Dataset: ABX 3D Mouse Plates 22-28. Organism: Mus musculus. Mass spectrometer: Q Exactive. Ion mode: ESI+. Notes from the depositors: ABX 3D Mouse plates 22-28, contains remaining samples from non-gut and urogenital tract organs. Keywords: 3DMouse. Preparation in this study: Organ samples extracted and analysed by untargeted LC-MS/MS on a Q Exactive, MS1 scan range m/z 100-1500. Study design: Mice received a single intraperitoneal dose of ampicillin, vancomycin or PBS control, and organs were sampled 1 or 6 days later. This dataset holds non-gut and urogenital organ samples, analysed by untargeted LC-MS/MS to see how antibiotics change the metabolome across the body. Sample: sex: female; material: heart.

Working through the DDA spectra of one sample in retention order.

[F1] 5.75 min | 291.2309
57.0702 19 C4H9+
67.0544 28 C5H7+
69.0702 19 C5H9+
71.0858 18 C5H11+
79.0543 29 C6H7+
81.0699 50 C6H9+
83.0855 14 C6H11+
85.0648 25 C5H9O+
91.0542 15 C7H7+
93.0697 63 C7H9+
95.0854 44 C7H11+
99.0802 19 C6H11O+
105.0697 21 C8H9+
107.0853 57 C8H11+
109.1010 16 C8H13+
119.0853 27 C9H11+
121.1009 56 C9H13+
131.0850 16 C10H11+
133.1009 28 C10H13+
135.1165 52 C10H15+
145.1011 14 C11H13+
147.1165 29 C11H15+
149.1322 42 C11H17+
161.0960 13 C11H13O+
161.1320 21 C12H17+
163.1479 18 C12H19+
171.1167 18
175.1117 15 C12H15O+
175.1478 17 C13H19+
185.1319 13
193.1220 17 C12H17O2+ (loss of C7H14)
217.1943 21 C16H25+ (loss of C3H6O2)
241.1944 19 C18H25+ (loss of CH6O2)
259.2047 19 C18H27O+ (loss of CH4O)
273.1839 18
291.2310 100 precursor
Result: Composition C19H31O2+; not identified further. Class: Fatty Acyls. Estimated probability 1.00.

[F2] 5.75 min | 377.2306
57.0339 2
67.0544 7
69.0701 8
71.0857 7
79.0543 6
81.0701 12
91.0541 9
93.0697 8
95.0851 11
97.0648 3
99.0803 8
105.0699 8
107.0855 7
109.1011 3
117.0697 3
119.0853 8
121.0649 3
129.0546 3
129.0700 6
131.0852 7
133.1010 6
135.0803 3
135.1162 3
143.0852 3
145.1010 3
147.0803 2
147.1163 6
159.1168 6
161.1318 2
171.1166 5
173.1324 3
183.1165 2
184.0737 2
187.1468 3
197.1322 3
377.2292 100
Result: Not annotated.

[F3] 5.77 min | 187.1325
55.0546 4
57.0339 2
59.0495 4 C3H7O+
67.0545 67 C5H7+
68.0577 1
69.0700 1
71.0493 3
81.0699 6 C6H9+
83.0856 6 C6H11+
85.0648 3
88.0215 2
91.0542 4
93.0698 3
95.0854 7 C7H11+ (loss of C3H8O3)
107.0853 2
109.1011 100 C8H13+ (loss of C2H6O3)
110.1043 3
111.0803 4 C7H11O+ (loss of C3H8O2)
117.0697 2
119.0853 7 C9H11+ (loss of CH8O3)
131.0853 2
137.0959 5 C9H13O+ (loss of CH6O2)
145.1010 3
155.1064 8 C9H15O2+ (loss of CH4O)
159.1169 1
169.1008 1
173.1170 17 C9H17O3+ (loss of CH2)
Result: Likely formula C10H18O3 ([M+H]+, ion C10H19O3+). Estimated probability 0.99.
Structure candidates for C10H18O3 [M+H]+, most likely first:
  0.18 Methyl 9-oxononanoate, COC(=O)CCCCCCCC=O
  0.82 none of these

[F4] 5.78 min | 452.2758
55.0546 2
57.0340 2
57.0702 2
62.0604 33 C2H8NO+
67.0544 2
69.0702 3
71.0859 2
81.0698 8 C6H9+
83.0854 8 C6H11+
86.0966 9 C5H12N+
93.0700 2
95.0855 9 C7H11+
97.1009 3
98.9838 3
104.1068 16 C5H14NO+
107.0857 3
109.1013 2
111.1166 2
121.1011 6 C9H13+
123.1162 2
124.9997 6 C2H6O4P+
135.1163 2
155.0101 13 C3H8O5P+
181.0251 2
183.0054 12 C4H8O6P+
184.0732 17 C5H15NO4P+
219.2098 2
237.2226 3
280.2625 9 C18H34NO+
311.2571 100 C19H35O3+
312.2600 9
372.2563 1
Result: Composition C21H43NO7P+; not identified further. Class: Glycerophospholipids. Estimated probability 1.00.

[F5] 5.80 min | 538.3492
60.0812 5 C3H10N+
86.0964 22 C5H12N+
104.1069 96 C5H14NO+
105.1105 4
124.9993 8 C2H6O4P+
184.0731 100 C5H15NO4P+
185.0768 2
258.1095 1
450.8835 1
469.1735 1
520.3389 2
538.3513 10 precursor
Result: [M+H]+ of LPC 18:1;O, C26H52NO8P. Estimated probability 0.91.

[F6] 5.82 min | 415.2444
119.0854 38 C9H11+
120.0887 2
133.0645 1
147.0734 1
184.0734 2
397.1465 1
397.2375 1
415.2452 100 precursor
Result: Composition C23H36NaO5+; not identified further. Another ion of the same compound would help confirm this. Estimated probability 0.94.

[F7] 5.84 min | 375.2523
55.0182 16 C3H3O+
57.0339 19 C3H5O+
67.0544 23 C5H7+
69.0701 11 C5H9+
73.0286 12 C3H5O2+
79.0543 24 C6H7+
81.0699 25 C6H9+
83.0856 12 C6H11+
91.0541 23 C7H7+
93.0697 26 C7H9+
95.0854 24 C7H11+
105.0697 24 C8H9+
107.0852 16 C8H11+
109.1010 14 C8H13+
117.0697 31 C9H9+
119.0852 23 C9H11+
121.1011 14 C9H13+
129.0544 100 C6H9O3+
129.0693 23 C10H9+
131.0853 32 C10H11+
133.1009 17 C10H13+
143.0854 19 C11H11+
145.1010 18 C11H13+
157.1011 24 C12H13+
159.1163 12 C12H15+
169.1010 13 C13H13+
171.1172 23 C13H15+
173.1322 16 C13H17+
181.1010 12 C14H13+
183.1167 16 C14H15+
185.1324 17 C14H17+
199.1114 12 C14H15O+
241.1944 16 C18H25+
265.1945 14 C20H25+
283.2045 31 C20H27O+ (loss of C3H8O3)
375.2533 56 precursor
Result: Composition C23H35O4+; not identified further. Estimated probability 1.00.

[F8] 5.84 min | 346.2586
55.0547 34 C4H7+
67.0545 28 C5H7+
69.0701 12 C5H9+
71.0857 66 C5H11+
79.0543 23 C6H7+
81.0334 7 C5H5O+
81.0699 44 C6H9+
83.0492 14 C5H7O+
83.0855 36 C6H11+
91.0543 15 C7H7+
93.0698 30 C7H9+
95.0492 6 C6H7O+
95.0854 27 C7H11+
97.0647 6 C6H9O+
97.1011 83 C7H13+
99.0803 63 C6H11O+
101.0594 12 C5H9O2+
105.0699 19 C8H9+
107.0855 24 C8H11+
109.0644 7 C7H9O+
109.1011 7 C8H13+
117.0696 7 C9H9+
119.0853 16 C9H11+
121.1012 7 C9H13+
125.0959 87 C8H13O+
129.0696 6 C10H9+
131.0849 6 C10H11+
133.1010 17 C10H13+
135.0803 15 C9H11O+
135.1166 6 C10H15+
151.1117 14 C10H15O+
161.1315 29 C12H17+
171.1017 17 C9H15O3+
179.1425 12 C12H19O+
189.1118 100 C9H17O4+
277.2161 50
Result: Composition C18H36NO5+; not identified further. Estimated probability 0.91.

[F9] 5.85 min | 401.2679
67.0545 23 C5H7+
69.0699 15 C5H9+
79.0543 23 C6H7+
81.0698 40 C6H9+
91.0539 41 C7H7+
93.0696 28 C7H9+
95.0853 28 C7H11+
105.0696 24 C8H9+
117.0698 40 C9H9+
119.0854 27 C9H11+
129.0698 32 C10H9+
131.0852 29 C10H11+
133.1010 20 C10H13+
135.0800 17 C9H11O+
141.0697 23 C11H9+
143.0851 35 C11H11+
145.1006 31 C11H13+
147.1164 16 C11H15+
155.0856 30 C12H11+
157.1010 29 C12H13+
159.1168 23 C12H15+
169.1007 29 C13H13+
171.1165 37 C13H15+
183.1165 22 C14H15+
185.1318 22 C14H17+
195.1168 16 C15H15+
197.1322 24 C15H17+
199.1481 19 C15H19+
211.1479 26 C16H19+
213.1635 25 C16H21+
221.1322 29
225.1630 29 C17H21+
267.2098 31 C20H27+
291.2103 43 C22H27+
309.2202 83 C22H29O+ (loss of C3H8O3)
401.2704 100 precursor
Result: Composition C25H37O4+; not identified further. Estimated probability 1.00.

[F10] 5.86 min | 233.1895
56.9651 5
57.0704 4 C4H9+
67.0544 7 C5H7+
69.0701 4 C5H9+
79.0543 4 C6H7+
81.0698 6 C6H9+
84.9598 16
91.0540 14 C7H7+
93.0695 5 C7H9+
95.0855 5 C7H11+
105.0694 13 C8H9+
111.1251 3
117.0697 15 C9H9+
119.0852 17 C9H11+
121.0643 5 C8H9O+
121.1008 6 C9H13+
129.0694 6
131.0855 20 C10H11+
133.1007 6 C10H13+
135.0800 6 C9H11O+ (loss of C7H14)
145.1011 13 C11H13+ (loss of C5H12O)
149.0598 4
157.1008 4
159.0804 3
159.1167 16 C12H15+ (loss of C4H10O)
169.1006 5
171.1167 14 C13H15+ (loss of C3H10O)
173.0956 7
173.1328 27 C13H17+ (loss of C3H8O)
187.1477 13 C14H19+ (loss of C2H6O)
197.1318 12
201.1279 5
210.9508 4
215.1420 21
217.1574 7 C15H21O+ (loss of CH4)
233.1893 100 precursor
Result: Composition C16H25O+; not identified further. Estimated probability 1.00.

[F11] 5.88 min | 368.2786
55.0181 5 C3H3O+
55.0547 16 C4H7+
67.0545 16 C5H7+
71.0858 12 C5H11+
79.0543 8 C6H7+
81.0699 19 C6H9+
83.0855 14 C6H11+
91.0538 6 C7H7+
93.0698 17 C7H9+
95.0852 15 C7H11+
97.1011 6 C7H13+
99.0803 15 C6H11O+
105.0697 7 C8H9+
107.0851 14 C8H11+
109.1012 8 C8H13+
119.0852 16 C9H11+
125.0959 19 C8H13O+
127.0743 4 C7H11O2+
131.0856 6 C10H11+
133.1007 7 C10H13+
135.1168 6 C10H15+
137.0957 14 C9H13O+
149.0955 5 C10H13O+
149.1327 6 C11H17+
151.1118 4 C10H15O+
161.1328 6 C12H17+
177.1270 6 C12H17O+
184.0724 6
259.2057 13 C18H27O+
276.2326 13 C18H30NO+ (loss of C3H8O3)
277.2143 11
291.2304 19 C19H31O2+ (loss of C2H7NO2)
293.2099 6 C18H29O3+ (loss of C3H9NO)
306.2407 4
308.2575 100 C19H34NO2+ (loss of C2H4O2)
309.2596 6
Result: Composition C21H38NO4+; not identified further. Estimated probability 0.98.

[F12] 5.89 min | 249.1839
55.0547 27 C4H7+
67.0545 39 C5H7+
71.0857 42 C5H11+
79.0543 33 C6H7+
81.0699 53 C6H9+
91.0540 39 C7H7+
93.0698 68 C7H9+
95.0488 15 C6H7O+
95.0853 47 C7H11+
99.0801 45 C6H11O+
105.0697 42 C8H9+
107.0490 15 C7H7O+
107.0853 48 C8H11+
109.0645 12 C7H9O+
119.0852 43 C9H11+
121.1009 41 C9H13+
129.0695 16 C10H9+
131.0854 17 C10H11+
133.1010 82 C10H13+
135.0798 31 C9H11O+
135.1166 29 C10H15+
143.0854 30
145.1009 12 C11H13+
147.0800 15 C10H11O+
147.1166 35 C11H15+
157.1011 26
161.0959 15 C11H13O+ (loss of C5H12O)
161.1329 15 C12H17+ (loss of C4H8O2)
165.1270 33 C11H17O+ (loss of C5H8O)
171.1161 15 C13H15+ (loss of C3H10O2)
189.1628 33 C14H21+ (loss of C2H4O2)
193.1005 34
203.1792 30 C15H23+ (loss of CH2O2)
207.1172 49
217.1586 27 C15H21O+ (loss of CH4O)
249.1852 100 precursor
Result: Composition C16H25O2+; not identified further. Estimated probability 1.00.

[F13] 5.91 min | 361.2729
55.0546 23 C4H7+
57.0340 34 C3H5O+
67.0545 82 C5H7+
69.0700 41 C5H9+
71.0856 17 C5H11+
79.0543 81 C6H7+
81.0699 81 C6H9+
91.0542 100 C7H7+
93.0697 81 C7H9+
95.0853 70 C7H11+
97.0645 18 C6H9O+
105.0698 55 C8H9+
107.0853 49 C8H11+
109.1008 33 C8H13+
117.0696 32 C9H9+
119.0853 75 C9H11+
121.1011 32 C9H13+
123.0803 13 C8H11O+
129.0544 41 C6H9O3+
129.0696 16 C10H9+
131.0855 39 C10H11+
133.1010 48 C10H13+
135.1164 13 C10H15+
143.0854 18 C11H11+
145.1010 31 C11H13+
147.1165 22 C11H15+
157.1011 18 C12H13+
159.1168 12 C12H15+
161.1324 18 C12H17+
171.1162 20 C13H15+
173.1323 13 C13H17+
184.0732 14
185.1322 15 C14H17+
203.1789 21 C15H23+
269.2257 11 C20H29+ (loss of C3H8O3)
361.2734 39 precursor
Result: Composition C23H37O3+; not identified further. Estimated probability 1.00.

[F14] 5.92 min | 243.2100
67.0545 6 C5H7+
81.0699 7 C6H9+
91.0542 8 C7H7+
93.0698 5 C7H9+
95.0854 8 C7H11+
105.0697 7 C8H9+
107.0853 6 C8H11+
109.1010 5 C8H13+
117.0696 7 C9H9+
119.0857 9 C9H11+
121.1012 2 C9H13+
131.0852 21 C10H11+
133.1009 8 C10H13+
135.1165 3 C10H15+
143.0861 2 C11H11+
145.0647 5
145.1009 16 C11H13+ (loss of C7H14)
147.1165 7 C11H15+ (loss of C7H12)
149.1329 2 C11H17+ (loss of C7H10)
155.0854 3
159.0803 6
159.1167 22 C12H15+ (loss of C6H12)
161.1323 15 C12H17+ (loss of C6H10)
169.1010 9
173.0960 7
173.1323 23 C13H17+ (loss of C5H10)
175.1471 4 C13H19+ (loss of C5H8)
183.1168 7
187.1121 2
187.1477 17 C14H19+ (loss of C4H8)
188.1518 2
199.1483 5 C15H19+ (loss of C3H8)
201.1633 14 C15H21+ (loss of C3H6)
215.1802 4
225.1633 6
243.2104 100 precursor
Result: Composition C18H27+; not identified further. Estimated probability 1.00.
Structure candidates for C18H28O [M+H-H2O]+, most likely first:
  0.04 CCC=CCC=CCC=CC=CC(O)CC=CCC (in silico)
  0.03 CCC=CCC=CC=CC(O)CC=CCC=CCC (in silico)
  0.03 CCC=CCC=CCC=CCC=CC=CC(O)CC (in silico)
  0.90 none of these

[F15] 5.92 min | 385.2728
53.0390 3
55.0183 3
55.0546 14 C4H7+
57.0339 22 C3H5O+
67.0545 79 C5H7+
69.0700 16 C5H9+
79.0543 73 C6H7+
81.0699 47 C6H9+
91.0541 67 C7H7+
93.0698 72 C7H9+
95.0491 7 C6H7O+
95.0855 43 C7H11+
105.0697 40 C8H9+
107.0854 29 C8H11+
109.0643 3
109.1010 10 C8H13+
117.0698 24 C9H9+
119.0854 100 C9H11+
121.0643 3
121.1011 15 C9H13+
129.0692 12 C10H9+
131.0854 34 C10H11+
133.1007 19 C10H13+
135.0803 4
135.1166 3
141.0696 3
143.0855 11 C11H11+
145.1007 21 C11H13+
147.1162 10 C11H15+
157.1010 11 C12H13+
159.1161 7 C12H15+
169.1005 4
171.1166 3
173.1323 3
184.0730 6
385.2739 43 precursor
Result: Composition C25H37O3+; not identified further. Estimated probability 0.99.

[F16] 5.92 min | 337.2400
55.0547 32 C4H7+
57.0338 17 C3H5O+
57.0702 6 C4H9+
67.0544 70 C5H7+
69.0700 50 C5H9+
71.0858 8 C5H11+
79.0543 23 C6H7+
81.0336 20 C5H5O+
81.0699 86 C6H9+
83.0492 7 C5H7O+
83.0854 31 C6H11+
91.0541 18 C7H7+
93.0697 27 C7H9+
95.0492 17 C6H7O+
95.0854 100 C7H11+
97.0646 7 C6H9O+
97.1009 31 C7H13+
105.0698 18 C8H9+
107.0854 35 C8H11+
109.0647 8 C7H9O+
109.1011 27 C8H13+
111.0807 7 C7H11O+
119.0854 18 C9H11+
121.1010 19 C9H13+
123.1165 16 C9H15+
125.0957 20 C8H13O+
129.0543 7 C6H9O3+
133.1010 21 C10H13+
135.1167 9 C10H15+
147.1170 13 C11H15+
149.1329 6 C11H17+
151.1118 7 C10H15O+
161.1320 9 C12H17+
167.1064 9 C10H15O2+
197.0811 17
319.2259 19
Result: C17H37O4S+ fits the precursor and fragments; [M+H]+ of C17H36O4S. Structure not assigned.

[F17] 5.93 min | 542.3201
55.0547 3
57.0339 3
67.0544 7 C5H7+
69.0701 8 C5H9+
71.0732 2
71.0856 1
79.0542 2
81.0699 10 C6H9+
83.0856 5 C6H11+
86.0964 39 C5H12N+
91.0541 2
93.0697 4
95.0854 9 C7H11+
97.0647 1
97.1012 2
104.1068 7 C5H14NO+
105.0696 2
107.0852 2
109.1010 4 C8H13+
119.0852 2
121.1008 2
123.1165 2
133.1010 2
135.1165 1
146.9815 100 C2H5NaO4P+
147.1167 2
161.1319 1
184.0729 3
337.2729 25 C21H37O3+
338.2762 2
359.2558 4 C21H36NaO3+
483.2472 32 C23H41NaO7P+ (loss of C3H9N)
484.2501 4
542.3208 11 precursor
Result: Likely formula C26H50NO7P ([M+Na]+, ion C26H50NNaO7P+). Class: Glycerophospholipids. Estimated probability 0.97.

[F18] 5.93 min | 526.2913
55.0546 6 C4H7+
57.0339 6 C3H5O+
67.0544 27 C5H7+
69.0701 6 C5H9+
79.0542 25 C6H7+
81.0699 21 C6H9+
86.0962 2
91.0541 28 C7H7+
93.0697 30 C7H9+
95.0853 16 C7H11+
104.1068 2
105.0697 18 C8H9+
107.0853 12 C8H11+
109.1009 4 C8H13+
117.0696 10 C9H9+
119.0853 16 C9H11+
121.1009 7 C9H13+
129.0696 5 C10H9+
131.0853 14 C10H11+
133.1008 8 C10H13+
135.0802 2
135.1165 3
143.0852 4 C11H11+
145.1008 7 C11H13+
147.1164 6 C11H15+
157.1009 4
159.1167 6 C12H15+
161.1317 3
169.1004 2
171.1167 3
173.1323 2
185.1323 2
354.2778 2
385.2730 100 C25H37O3+
386.2762 14
447.3483 2
Result: Fragments are those of a lysophosphatidylethanolamine. Mass fits LPE 22:6, C27H44NO7P, as [M+H]+. Double-bond position and branching are not determined.
